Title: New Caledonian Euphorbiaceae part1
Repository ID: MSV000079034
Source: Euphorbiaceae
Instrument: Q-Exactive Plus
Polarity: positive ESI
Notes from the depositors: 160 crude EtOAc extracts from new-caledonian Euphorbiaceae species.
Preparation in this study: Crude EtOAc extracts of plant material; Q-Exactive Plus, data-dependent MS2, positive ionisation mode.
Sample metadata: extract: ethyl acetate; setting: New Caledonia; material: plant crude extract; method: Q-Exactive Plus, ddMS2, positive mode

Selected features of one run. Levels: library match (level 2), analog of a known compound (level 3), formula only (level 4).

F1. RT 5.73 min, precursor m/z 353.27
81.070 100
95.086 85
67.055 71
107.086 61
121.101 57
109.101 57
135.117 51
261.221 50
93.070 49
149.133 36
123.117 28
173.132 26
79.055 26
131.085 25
[M+H]+ of MG 18:3, C21H36O4; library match, given at the level the spectrum supports.
Peaks: 67.055: C5H7+; 79.055: C6H7+; 81.070: C6H9+; 93.070: C7H9+; 95.086: C7H11+; 107.086: C8H11+; 109.101: C8H13+; 131.085: C10H11+; 149.133: C11H17+; 173.132: C13H17+; 261.221: C18H29O+ loss of C3H8O3

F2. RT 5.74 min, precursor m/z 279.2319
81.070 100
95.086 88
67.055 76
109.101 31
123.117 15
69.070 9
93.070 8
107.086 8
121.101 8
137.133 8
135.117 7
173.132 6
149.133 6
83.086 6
FA 18:3, C18H30O2, [M+H]+ (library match). Belongs to fatty acid.
Peaks: 67.055: C5H7+; 69.070: C5H9+; 81.070: C6H9+; 83.086: C6H11+; 93.070: C7H9+; 95.086: C7H11+; 107.086: C8H11+; 109.101: C8H13+; 137.133: C10H17+; 149.133: C11H17+

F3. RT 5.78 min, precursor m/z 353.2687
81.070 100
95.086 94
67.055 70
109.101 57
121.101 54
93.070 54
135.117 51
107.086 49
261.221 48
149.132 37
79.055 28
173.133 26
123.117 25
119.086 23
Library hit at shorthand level: MG 18:3 | C21H36O4 | [M+H]+. Double-bond position and branching are not determined. Compound class: monoacylglycerol.
Peaks: 67.055: C5H7+; 79.055: C6H7+; 81.070: C6H9+; 93.070: C7H9+; 95.086: C7H11+; 107.086: C8H11+; 109.101: C8H13+; 119.086: C9H11+; 149.132: C11H17+; 173.133: C13H17+; 261.221: C18H29O+ loss of C3H8O3

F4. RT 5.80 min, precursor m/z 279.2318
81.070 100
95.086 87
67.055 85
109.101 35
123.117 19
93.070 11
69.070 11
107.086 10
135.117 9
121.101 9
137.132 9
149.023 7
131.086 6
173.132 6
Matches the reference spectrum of FA 18:3: C18H30O2, ion [M+H]+. The chain is known only by its carbons and double bonds. (fatty acid).
Peaks: 67.055: C5H7+; 69.070: C5H9+; 81.070: C6H9+; 93.070: C7H9+; 95.086: C7H11+; 107.086: C8H11+; 109.101: C8H13+; 131.086: C10H11+; 137.132: C10H17+

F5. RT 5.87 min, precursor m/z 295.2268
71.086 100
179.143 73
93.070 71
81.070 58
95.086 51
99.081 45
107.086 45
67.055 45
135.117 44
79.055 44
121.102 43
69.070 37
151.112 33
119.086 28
FA 18:3;O, C18H30O3, [M+H]+ (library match). (fatty acid).
Peaks: 67.055: C5H7+; 69.070: C5H9+; 71.086: C5H11+; 79.055: C6H7+; 81.070: C6H9+; 93.070: C7H9+; 95.086: C7H11+; 99.081: C6H11O+; 107.086: C8H11+; 119.086: C9H11+; 151.112: C10H15O+; 179.143: C12H19O+

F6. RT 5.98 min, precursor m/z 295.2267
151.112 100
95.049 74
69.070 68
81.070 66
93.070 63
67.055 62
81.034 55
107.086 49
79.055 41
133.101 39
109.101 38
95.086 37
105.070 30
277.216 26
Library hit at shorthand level: FA 18:3;O | C18H30O3 | [M+H]+. Only the carbons, unsaturation and extra oxygens of the chain are known. Compound class: fatty acid.
Peaks: 67.055: C5H7+; 69.070: C5H9+; 79.055: C6H7+; 81.034: C5H5O+; 81.070: C6H9+; 93.070: C7H9+; 95.049: C6H7O+; 95.086: C7H11+; 105.070: C8H9+; 107.086: C8H11+; 109.101: C8H13+; 151.112: C10H15O+; 277.216: C18H29O2+ loss of H2O

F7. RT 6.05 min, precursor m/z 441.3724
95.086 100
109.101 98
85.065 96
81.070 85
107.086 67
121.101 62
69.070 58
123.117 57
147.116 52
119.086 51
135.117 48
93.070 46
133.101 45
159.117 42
Level 2: Protopanaxatriol | C30H52O4 | [M+H-2H2O]+ | CC(C)=CCCC(C)(O)C1CCC2(C)C1C(O)CC1C3(C)CCC(O)C(C)(C)C3C(O)CC12C.
Peaks: 69.070: C5H9+ (piece *CC=C(C)C); 81.070: C6H9+; 93.070: C7H9+; 95.086: C7H11+; 107.086: C8H11+; 109.101: C8H13+; 119.086: C9H11+; 159.117: C12H15+

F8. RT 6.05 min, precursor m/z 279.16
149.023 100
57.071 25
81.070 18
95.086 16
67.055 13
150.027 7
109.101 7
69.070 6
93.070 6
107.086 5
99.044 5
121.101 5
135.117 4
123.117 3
Formula C16H22O4, ion [M+H]+. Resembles Dibutyl phthalate (CCCCOC(=O)c1ccccc1C(=O)OCCCC) but not peak for peak; possibly an isomer.
Peaks: 57.071: C4H9+; 67.055: C5H7+; 69.070: C5H9+; 81.070: C6H9+; 95.086: C7H11+; 109.101: C8H13+; 149.023: C8H5O3+
